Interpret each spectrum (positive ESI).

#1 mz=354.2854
59.050 (21, C3H7O+), 87.045 (11, C4H7O2+), 101.097 (3), 103.076 (100, C5H11O2+), 104.079 (4), 119.071 (3), 175.133 (7, C9H19O3+)
What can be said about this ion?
C17H40NO6+; most likely C17H36O6 as [M+NH4]+. No structure assigned. Class: Organooxygen compounds. Retention time: 36 s.
Structure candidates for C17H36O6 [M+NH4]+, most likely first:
  CCCCOCCOCCOCOCCOCCOCCCC: 42%
  none of these: 58%

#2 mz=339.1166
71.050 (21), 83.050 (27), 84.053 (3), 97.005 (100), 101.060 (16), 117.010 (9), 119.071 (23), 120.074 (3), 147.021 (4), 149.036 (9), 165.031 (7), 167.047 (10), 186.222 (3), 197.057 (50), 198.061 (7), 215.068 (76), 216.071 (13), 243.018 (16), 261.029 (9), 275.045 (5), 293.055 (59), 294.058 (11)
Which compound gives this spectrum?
Unknown. Retention time: 45 s.

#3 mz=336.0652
59.061 (100, C2H7N2+), 74.097 (57), 83.050 (26, C5H7O+), 88.113 (27), 93.022 (26, C5H3NO+•), 94.029 (49, C5H4NO+), 97.065 (56, C6H9O+), 99.045 (25, C5H7O2+), 101.060 (42, C5H9O2+), 105.045 (20, C6H5N2+), 109.016 (36, C5H3NO2+•), 110.006 (31, C5H4NS+), 117.011 (23), 124.040 (35, C6H6NO2+), 131.071 (24), 137.017 (49, C6H5N2S+), 139.033 (23, C6H7N2S+), 140.017 (20, C6H6NOS+), 149.035 (24, C7H5N2O2+), 156.011 (25, C6H6NO2S+), 159.081 (20, C11H11O+), 165.011 (45, C7H5N2OS+), 167.027 (27, C7H7N2OS+), 179.044 (35), 193.007 (21, C8H5N2O2S+), 211.017 (83, C8H7N2O3S+), 318.055 (30, C14H12N3O4S+ loss of H2O), 336.065 (22, C14H14N3O5S+ precursor)
Which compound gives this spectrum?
Tentative composition C14H14N3O5S+. Retention time: 48 s.

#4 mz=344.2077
59.061 (56), 60.082 (10, C3H10N+), 69.034 (20, C4H5O+), 74.097 (22, C4H12N+), 83.050 (7, C5H7O+), 85.029 (100, C4H5O2+), 86.032 (26), 87.033 (4), 88.113 (37, C5H14N+), 89.060 (5, C4H9O2+), 95.086 (5, C7H11+), 99.045 (6, C5H7O2+), 107.086 (18, C8H11+), 109.102 (5, C8H13+), 111.045 (8, C6H7O2+), 119.086 (4, C9H11+), 129.055 (17, C6H9O3+), 133.065 (5, C9H9O+), 135.081 (49, C9H11O+), 147.065 (10, C6H11O4+), 165.076 (31, C6H13O5+), 205.034 (9), 299.149 (12, C15H23O6+ loss of C2H7N), 301.071 (8), 313.154 (22), 326.068 (18), 344.209 (9, C17H30NO6+ precursor)
Annotation?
CAR 10:2;O2, C17H29NO6, [M+H]+; acylcarnitine by its class-specific fragments. Retention time: 51 s.

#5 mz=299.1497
57.034 (7, C3H5O+), 59.061 (18), 61.029 (6, C2H5O2+), 67.055 (7, C5H7+), 69.034 (93, C4H5O+), 71.050 (7, C4H7O+), 81.070 (6, C6H9+), 83.050 (33, C5H7O+), 85.029 (28, C4H5O2+), 87.045 (9, C4H7O2+), 95.086 (8, C7H11+), 99.044 (12, C5H7O2+), 105.070 (6, C8H9+), 107.086 (69, C8H11+), 109.102 (6, C8H13+), 111.045 (26, C6H7O2+), 119.086 (11, C9H11+), 129.055 (43, C6H9O3+), 133.065 (47, C9H9O+), 134.068 (12), 135.081 (100, C9H11O+), 147.065 (25, C6H11O4+), 165.076 (17, C6H13O5+), 212.131 (11), 225.102 (12), 239.117 (10), 240.124 (10), 271.144 (22)
Identity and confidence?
C15H23O6+; most likely C15H22O6 as [M+H]+. No structure assigned. Retention time: 51 s.
Structure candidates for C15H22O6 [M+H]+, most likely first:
  Cc1ccc(C2OCC(O)C(C(O)C(O)CO)O2)cc1C: 14%
  Cc1ccc(C2OC(CO)C(O)C(C(O)CO)O2)cc1C: 11%
  Cc1ccc(C2OCC(O)C(C(O)C(O)CO)O2)c(C)c1: 5%
  none of these: 70%

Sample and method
Organism or sample type: Homo sapiens
Preparation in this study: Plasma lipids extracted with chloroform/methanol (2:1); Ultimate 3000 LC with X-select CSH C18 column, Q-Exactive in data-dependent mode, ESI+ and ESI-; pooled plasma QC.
Extract: chloroform/methanol (2:1)
Material: plasma
Dataset: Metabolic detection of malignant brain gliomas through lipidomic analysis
